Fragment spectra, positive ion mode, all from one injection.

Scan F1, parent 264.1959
56.9650:12
57.9441:10
84.9599:11
91.0545:14 [C7H7+]
121.0648:100 [C8H9O+]
130.0500:11
139.0257:8
147.0804:52 [C10H11O+]
173.0962:13
215.1433:34 [C15H19O+ loss of CH7NO]
246.1848:35 [C16H24NO+ loss of H2O]
264.1959:22 [precursor]
Assignment: [M+H]+ of C16H25NO2. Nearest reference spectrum N-Desmethylvenlafaxine, c1(OC)ccc(C(CNC)C2(O)CCCCC2)cc1; the fit is partial, so an isomer is as likely. Belongs to Phenol ethers. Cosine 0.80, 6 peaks. Observed at 8.0 min. Energy setting: 35.

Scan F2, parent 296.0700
65.0388:36 [C5H5+]
92.0497:11 [C6H6N+]
93.0337:17 [C6H5O+]
93.0575:16 [C6H7N+•]
94.0654:10 [C6H8N+]
99.0555:13 [C4H7N2O+ (*Nc1cc(C)on1)]
108.0446:53 [C6H6NO+]
134.0602:100 [C8H8NO+ (*c1ccc(NC(C)=O)cc1)]
136.0759:30 [C8H10NO+ (*c1ccc(NC(C)=O)cc1)]
146.0713:12 [C8H8N3+]
147.0791:11 [C8H9N3+•]
150.0549:4 [C8H8NO2+]
156.0114:8 [C6H6NO2S+]
160.0870:16 [C9H10N3+]
162.0660:12 [C8H8N3O+]
188.0819:22 [C10H10N3O+]
189.0898:5
190.0976:5 [C10H12N3O+]
194.0383:10 [C8H8N3OS+]
198.0220:38 [C8H8NO3S+ (*S(=O)(=O)c1ccc(NC(C)=O)cc1)]
236.0487:6 [C10H10N3O2S+ loss of C2H4O2]
296.0701:52 [precursor]
Assignment: Putatively Acetyl-sulfamethoxazole (C12H13N3O4S, [M+H]+): CC(=O)Nc1ccc(S(=O)(=O)Nc2cc(C)on2)cc1. Compound class: Benzenoids / Benzene and substituted derivatives. Observed at 7.9 min. Energy setting: 35.

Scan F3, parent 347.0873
70.0653:3
112.0996:11
113.1029:9
195.0677:8
212.0707:8 [C13H10NO2+]
217.0269:2
218.0297:3
222.0550:100 [C14H8NO2+]
223.0627:6
251.0576:99 [C15H9NO3+•]
258.0296:2
259.0325:9
297.0505:4
303.0224:8
315.0611:10 [C15H11N2O6+ loss of CH4O]
329.0769:2
347.0870:17 [precursor]
Assignment: Ion C16H15N2O7+, likely [M+H]+ of C16H14N2O7; structure open. Class: Benzene and substituted derivatives. Observed at 8.1 min. Energy setting: 35.
Possible structures for C16H14N2O7 [M+H]+ (probability): 0.12 COC(=O)c1c(C)nc(CO)c(C(=O)O)c1-c1ccccc1[N+](=O)[O-]; 0.03 COC(=O)c1c(C)nc(CO)c(C(=O)O)c1-c1cccc([N+](=O)[O-])c1 (in silico); 0.85 none of these

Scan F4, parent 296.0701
65.0386:39 [C5H5+]
92.0495:10 [C6H6N+]
93.0335:19 [C6H5O+]
93.0573:17 [C6H7N+•]
94.0651:8 [C6H8N+]
99.0553:11 [C4H7N2O+ (*Nc1cc(C)on1)]
108.0443:56 [C6H6NO+]
110.0600:5 [C6H8NO+]
134.0599:100 [C8H8NO+ (*c1ccc(NC(C)=O)cc1)]
136.0755:35 [C8H10NO+ (*c1ccc(NC(C)=O)cc1)]
146.0711:15 [C8H8N3+]
147.0789:10
150.0547:5 [C8H8NO2+]
156.0111:8 [C6H6NO2S+]
160.0867:23 [C9H10N3+]
162.0659:11 [C8H8N3O+]
188.0815:23 [C10H10N3O+]
190.0972:7 [C10H12N3O+]
194.0379:11 [C8H8N3OS+]
198.0216:43 [C8H8NO3S+ (*S(=O)(=O)c1ccc(NC(C)=O)cc1)]
236.0485:6 [C10H10N3O2S+ loss of C2H4O2]
296.0698:55 [precursor]
Assignment: Putatively Acetyl-sulfamethoxazole (C12H13N3O4S, [M+H]+): CC(=O)Nc1ccc(S(=O)(=O)Nc2cc(C)on2)cc1. Compound class: Benzenoids / Benzene and substituted derivatives. Observed at 7.8 min. Energy setting: 35.

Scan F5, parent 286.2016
60.0808:6 [C3H10N+]
85.0284:100 [C4H5O2+]
97.1011:3
144.1017:2
227.1276:7 [C12H19O4+ loss of C3H9N]
286.2011:21 [precursor]
Assignment: The ion is C15H28NO4+. Class: Fatty Acyls. Observed at 7.9 min. Energy setting: 35.

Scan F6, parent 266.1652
60.0808:5 [C3H10N+]
75.0138:6
83.9357:6
207.2540:6
223.1104:33 [C14H13N3+•]
224.1182:15 [C14H14N3+ loss of C3H6]
236.1181:8 [C15H14N3+ loss of C2H6]
266.1650:100 [precursor]
Assignment: Ion C17H20N3+, likely [M+H]+ of C17H19N3; structure open. Observed at 7.8 min. Energy setting: 35.

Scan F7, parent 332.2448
60.0808:10 [C3H10N+]
69.0701:2
85.0284:100 [C4H5O2+]
112.0995:5
135.1167:6 [C10H15+]
144.1019:5 [C7H14NO2+]
153.1270:7 [C10H17O+]
255.1589:13 [C14H23O4+ loss of C3H11NO]
332.2430:36 [precursor]
Assignment: The ion is C17H34NO5+. Class: Fatty Acyls. Observed at 7.9 min. Energy setting: 35.

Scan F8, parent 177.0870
56.0496:100 [C3H6N+]
84.9598:4
102.0550:85 [C4H8NO2+ loss of C2H5NO2]
131.0815:4
177.0871:4 [precursor]
Assignment: Ion C6H13N2O4+, likely [M+H]+ of C6H12N2O4; structure open. Class: Carboxylic acids and derivatives. Observed at 7.9 min. Energy setting: 35.
Possible structures for C6H12N2O4 [M+H]+ (probability): 0.41 Ethylenediaminediacetic acid, O=C(O)CNCCNCC(=O)O; 0.05 2-amino-3-(carboxymethylamino)butanoic acid, CC(NCC(=O)O)C(N)C(=O)O; 0.03 2-amino-4-(carboxymethylamino)butanoic acid, NC(CCNCC(=O)O)C(=O)O (in silico); 0.51 none of these

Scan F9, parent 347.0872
70.0653:5 [C4H8N+]
85.0285:5 [C4H5O2+]
97.0761:3
99.0917:3
112.0996:17
113.1029:15
187.0479:2
195.0678:8
197.0121:4
212.0707:7 [C13H10NO2+]
215.0227:5
217.0270:4
218.0294:6 [C7H8NO7+]
222.0550:100 [C14H8NO2+]
223.0627:5
251.0576:96 [C15H9NO3+•]
258.0297:3
259.0323:14
297.0507:2
303.0226:14
315.0611:10 [C15H11N2O6+ loss of CH4O]
347.0870:17 [precursor]
Assignment: Ion C16H15N2O7+, likely [M+H]+ of C16H14N2O7; structure open. Class: Benzene and substituted derivatives. Observed at 7.9 min. Energy setting: 35.
Possible structures for C16H14N2O7 [M+H]+ (probability): 0.12 COC(=O)c1c(C)nc(CO)c(C(=O)O)c1-c1ccccc1[N+](=O)[O-]; 0.03 COC(=O)c1c(C)nc(CO)c(C(=O)O)c1-c1cccc([N+](=O)[O-])c1 (in silico); 0.85 none of these

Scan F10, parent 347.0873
70.0653:2
112.0996:8
113.1030:8
195.0678:7
197.0121:20
211.0280:3
212.0707:7 [C13H10NO2+]
215.0228:29
218.0298:2
222.0551:100 [C14H8NO2+]
223.0626:5
229.0385:4
251.0577:92 [C15H9NO3+•]
259.0326:7
297.0508:3
303.0225:6
315.0612:9 [C15H11N2O6+ loss of CH4O]
319.0489:8
329.0771:2
347.0872:17 [precursor]
Assignment: Ion C16H15N2O7+, likely [M+H]+ of C16H14N2O7; structure open. Class: Benzene and substituted derivatives. Observed at 7.9 min. Energy setting: 35.
Possible structures for C16H14N2O7 [M+H]+ (probability): 0.12 COC(=O)c1c(C)nc(CO)c(C(=O)O)c1-c1ccccc1[N+](=O)[O-]; 0.03 COC(=O)c1c(C)nc(CO)c(C(=O)O)c1-c1cccc([N+](=O)[O-])c1 (in silico); 0.85 none of these

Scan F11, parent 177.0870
56.0496:100 [C3H6N+]
84.9598:4
102.0550:85 [C4H8NO2+ loss of C2H5NO2]
131.0815:4
177.0870:4 [precursor]
Assignment: Ion C6H13N2O4+, likely [M+H]+ of C6H12N2O4; structure open. Class: Carboxylic acids and derivatives. Observed at 7.8 min. Energy setting: 35.
Possible structures for C6H12N2O4 [M+H]+ (probability): 0.41 Ethylenediaminediacetic acid, O=C(O)CNCCNCC(=O)O; 0.05 2-amino-3-(carboxymethylamino)butanoic acid, CC(NCC(=O)O)C(N)C(=O)O; 0.03 2-amino-4-(carboxymethylamino)butanoic acid, NC(CCNCC(=O)O)C(=O)O (in silico); 0.51 none of these

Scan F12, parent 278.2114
57.0701:3
58.0652:100 [C3H8N+]
105.0334:4
106.0369:3
121.0647:19 [C8H9O+]
147.0804:9 [C10H11O+]
149.0231:21
173.0959:2
199.9722:2
215.1431:5 [C15H19O+ loss of C2H9NO]
260.2006:16 [C17H26NO+ loss of H2O]
278.2115:8 [precursor]
Assignment: Venlafaxine, C17H27NO2, [M+H]+, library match (level 2). SMILES COc1ccc(C(CN(C)C)C2(O)CCCCC2)cc1 The spectrum does not separate it from Zenidolol (Cc1ccc(OCC(O)C(C)NC(C)C)c2c1CCC2). (Benzenoids > Phenol ethers). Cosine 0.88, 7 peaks. Observed at 8.0 min. Energy setting: 35.

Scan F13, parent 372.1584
96.0445:4
121.0285:3
133.0761:3
148.0505:54 [C7H6N3O+ (*Cn1nc2ccccn2c1=O)]
148.0869:15 [C8H10N3+]
176.0819:100 [C9H10N3O+ (*CCCn1nc2ccccn2c1=O)]
180.0667:3
197.0764:11
198.0780:16 [C10H8N5+]
199.0733:2
215.0871:4
216.0887:7 [C10H10N5O+]
250.0368:5
268.0474:12
286.0588:2
294.0268:11
312.0378:7
338.0165:12
339.0110:3
356.0272:3
372.1584:58 [precursor]
Assignment: Trazodone, O=c1n(CCCN2CCN(c3cccc(Cl)c3)CC2)nc2ccccn12; C19H22ClN5O, [M+H]+. No standard was run. Class: Diazinanes. Observed at 7.9 min. Energy setting: 35.
Possible structures for C19H22ClN5O [M+H]+ (probability): 0.94 Trazodone, O=c1n(CCCN2CCN(c3cccc(Cl)c3)CC2)nc2ccccn12; 0.06 none of these

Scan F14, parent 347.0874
112.0997:7
113.1030:5
195.0679:7
212.0708:7 [C13H10NO2+]
222.0551:100 [C14H8NO2+]
223.0627:6
251.0577:93 [C15H9NO3+•]
259.0325:5
297.0508:3
303.0226:4
315.0613:9 [C15H11N2O6+ loss of CH4O]
329.0771:2
347.0872:16 [precursor]
Assignment: Ion C16H15N2O7+, likely [M+H]+ of C16H14N2O7; structure open. Class: Benzene and substituted derivatives. Observed at 8.0 min. Energy setting: 35.
Possible structures for C16H14N2O7 [M+H]+ (probability): 0.12 COC(=O)c1c(C)nc(CO)c(C(=O)O)c1-c1ccccc1[N+](=O)[O-]; 0.03 COC(=O)c1c(C)nc(CO)c(C(=O)O)c1-c1cccc([N+](=O)[O-])c1 (in silico); 0.85 none of these

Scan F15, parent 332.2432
60.0809:12 [C3H10N+]
69.0699:4 [C5H9+]
85.0285:100 [C4H5O2+]
105.0335:15 [C7H5O+]
112.0994:4
135.1168:5 [C10H15+]
144.1017:2
153.1270:5 [C10H17O+]
176.0240:3
197.0120:7
215.0226:10
229.0374:3
244.0688:3
255.1589:12 [C14H23O4+ loss of C3H11NO]
288.0589:2
304.0739:3
306.0685:3
319.0482:3
332.2431:37 [precursor]
Assignment: Fragments are those of a acylcarnitine. Mass fits CAR 10:0;O, C17H33NO5, as [M+H]+. Observed at 7.9 min. Energy setting: 35.

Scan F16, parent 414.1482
120.0809:3
147.8637:2
172.0968:7 [C8H14NO3+]
221.1075:100 [C15H13N2+]
247.1230:10 [C17H15N2+]
269.0744:6 [C15H13N2OS+]
316.1055:2
366.1810:19 [C21H24N3O3+ loss of OS]
414.1485:26 [precursor]
Assignment: Ion C21H24N3O4S+, likely [M+H]+ of C21H23N3O4S; structure open. Class: Benzothiazepines. Observed at 8.1 min. Energy setting: 35.
Possible structures for C21H23N3O4S [M+H]+ (probability): 0.20 O=C(O)COCCN1CCN(C2=Nc3ccccc3S(=O)c3ccccc32)CC1 (in silico); 0.80 none of these

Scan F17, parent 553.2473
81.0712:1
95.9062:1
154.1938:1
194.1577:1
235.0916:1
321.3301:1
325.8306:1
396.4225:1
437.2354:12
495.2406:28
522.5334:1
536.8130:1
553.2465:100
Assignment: Not annotated. Observed at 8.0 min. Energy setting: 35.

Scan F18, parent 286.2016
60.0810:6 [C3H10N+]
85.0286:100 [C4H5O2+]
97.1014:3
144.1021:2
227.1280:8 [C12H19O4+ loss of C3H9N]
286.2015:20 [precursor]
Assignment: The ion is C15H28NO4+. Class: Fatty Acyls. Observed at 7.9 min. Energy setting: 35.

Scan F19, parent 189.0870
56.0496:76 [C3H6N+]
58.0652:8 [C3H8N+]
70.0652:3
74.0601:7 [C3H8NO+]
85.0761:2
102.0550:100 [C4H8NO2+ loss of C3H5NO2]
114.0550:3
130.0737:3
143.0816:3
189.0870:8 [precursor]
Assignment: The ion is C7H13N2O4+. Class: Carboxylic acids and derivatives. May be an in-source fragment. Observed at 7.9 min. Energy setting: 35.

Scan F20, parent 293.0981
60.0446:5 [C2H6NO+]
74.0603:13 [C3H8NO+]
86.0603:23 [C4H8NO+]
88.0396:10 [C3H6NO2+]
102.0552:7 [C4H8NO2+]
114.0552:17 [C5H8NO2+]
132.0657:88 [C5H10NO3+]
160.0606:100 [C6H10NO4+ (*CCN(CC(=O)O)CC(=O)O)]
247.0927:2 [C9H15N2O6+ loss of CH2O2]
293.0982:5 [precursor]
Assignment: EDTA, C10H16N2O8, [M+H]+, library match (level 2). SMILES O=C(O)CN(CCN(CC(=O)O)CC(=O)O)CC(=O)O. (Organic acids and derivatives > Carboxylic acids and derivatives). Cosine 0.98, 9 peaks. Observed at 7.8 min. Energy setting: 35.

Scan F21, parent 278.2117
58.0653:100 [C3H8N+]
121.0649:21 [C8H9O+]
147.0805:9 [C10H11O+]
149.0233:2
173.0962:3
215.1431:6 [C15H19O+ loss of C2H9NO]
260.2009:13 [C17H26NO+ loss of H2O]
278.2116:8 [precursor]
Assignment: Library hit: Venlafaxine; C17H27NO2; [M+H]+; COc1ccc(C(CN(C)C)C2(O)CCCCC2)cc1. The isomer Zenidolol (Cc1ccc(OCC(O)C(C)NC(C)C)c2c1CCC2) fits about as well. (Benzenoids / Phenol ethers). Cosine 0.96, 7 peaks. Observed at 8.1 min. Energy setting: 35.

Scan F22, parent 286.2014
60.0809:7 [C3H10N+]
85.0284:100 [C4H5O2+]
97.1012:3
144.1018:3
227.1276:7 [C12H19O4+ loss of C3H9N]
286.2013:21 [precursor]
Assignment: The ion is C15H28NO4+. Class: Fatty Acyls. Observed at 8.0 min. Energy setting: 35.

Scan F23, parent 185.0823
57.0448:15 [C2H5N2+]
57.9349:2
58.9427:3
75.9455:4
76.9533:4
88.9527:5
89.0387:12 [C7H5+ loss of C3H4N4]
90.0339:5 [C6H4N+ loss of C4H5N3]
104.9482:11
106.9638:9
116.0495:2 [C8H6N+ loss of C2H3N3]
117.0448:13 [C7H5N2+ loss of C3H4N2]
118.9638:2
120.9797:2
129.0448:8 [C8H5N2+ loss of C2H4N2]
130.0400:2 [C7H4N3+ loss of C3H5N]
135.0553:3
138.9535:2
144.0557:18 [C8H6N3+ loss of C2H3N]
145.0635:5 [C8H7N3+•]
152.9692:2
185.0823:100 [precursor]
Assignment: The ion is C10H9N4+. Observed at 8.0 min. Energy setting: 35.

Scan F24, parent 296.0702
65.0388:35 [C5H5+]
92.0497:10 [C6H6N+]
93.0337:19 [C6H5O+]
93.0575:16 [C6H7N+•]
94.0653:8 [C6H8N+]
99.0555:13 [C4H7N2O+ (*Nc1cc(C)on1)]
108.0446:54 [C6H6NO+]
134.0602:100 [C8H8NO+ (*c1ccc(NC(C)=O)cc1)]
136.0759:32 [C8H10NO+ (*c1ccc(NC(C)=O)cc1)]
146.0714:15 [C8H8N3+]
147.0792:10
150.0550:4 [C8H8NO2+]
156.0115:7 [C6H6NO2S+]
160.0870:21 [C9H10N3+]
162.0662:11 [C8H8N3O+]
188.0819:23 [C10H10N3O+]
189.0898:5
190.0975:9 [C10H12N3O+]
194.0383:11 [C8H8N3OS+]
198.0220:41 [C8H8NO3S+ (*S(=O)(=O)c1ccc(NC(C)=O)cc1)]
236.0488:6 [C10H10N3O2S+ loss of C2H4O2]
296.0701:51 [precursor]
Assignment: Acetyl-sulfamethoxazole, C12H13N3O4S, [M+H]+, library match (level 2). SMILES CC(=O)Nc1ccc(S(=O)(=O)Nc2cc(C)on2)cc1. Compound class: Benzene and substituted derivatives. Observed at 7.9 min. Energy setting: 35.

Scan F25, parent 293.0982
60.0445:5 [C2H6NO+]
74.0602:14 [C3H8NO+]
86.0601:23 [C4H8NO+]
88.0394:10 [C3H6NO2+]
102.0550:8 [C4H8NO2+]
114.0550:17 [C5H8NO2+]
132.0655:90 [C5H10NO3+]
160.0604:100 [C6H10NO4+ (*CCN(CC(=O)O)CC(=O)O)]
247.0926:2 [C9H15N2O6+ loss of CH2O2]
293.0982:5 [precursor]
Assignment: Neutral formula C10H16N2O8 ([M+H]+); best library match EDTA, SMILES O=C(O)CN(CCN(CC(=O)O)CC(=O)O)CC(=O)O. (Organic acids and derivatives > Carboxylic acids and derivatives). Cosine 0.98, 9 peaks. Observed at 8.1 min. Energy setting: 35.

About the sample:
MS platform: Thermo Orbitrap ID-X tribrid
Run type: pooled QC
Run details: material: Blood (plasma); chromatography: Reversed phase; Thermo Accucore C18 (100 2.1mm, 2.6um)
Study: Metabolomics of COVID patients
